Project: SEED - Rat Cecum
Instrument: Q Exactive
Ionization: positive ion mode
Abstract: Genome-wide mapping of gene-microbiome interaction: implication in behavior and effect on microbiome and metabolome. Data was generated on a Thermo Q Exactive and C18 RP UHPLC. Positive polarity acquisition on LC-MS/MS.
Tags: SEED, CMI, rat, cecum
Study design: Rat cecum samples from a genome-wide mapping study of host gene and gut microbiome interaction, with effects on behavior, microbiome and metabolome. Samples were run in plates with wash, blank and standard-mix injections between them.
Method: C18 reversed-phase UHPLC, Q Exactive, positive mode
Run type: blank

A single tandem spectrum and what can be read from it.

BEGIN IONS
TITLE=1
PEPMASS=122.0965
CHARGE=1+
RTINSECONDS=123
122.0963 100 precursor
81.0699 7 C6H9+ (C2H3N lost)
95.0855 5 C7H11+ (HCN lost)
79.0179 5
67.0545 4 C5H7+ (C3H5N lost)
72.9373 4
62.9294 4
79.0544 3 C6H7+ (C2H5N lost)
107.0725 3 C7H9N+•
93.0695 3 C7H9+ (CH3N lost)
97.0077 3
105.0698 3 C8H9+ (NH3 lost)
88.0231 3
90.9476 2
100.0242 2
56.9652 2
95.0490 1
108.0575 1
118.0343 1
119.0857 1
94.0651 1 C6H8N+ (C2H4 lost)
72.9336 1
116.9662 1
END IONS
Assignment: The ion is C8H12N+.
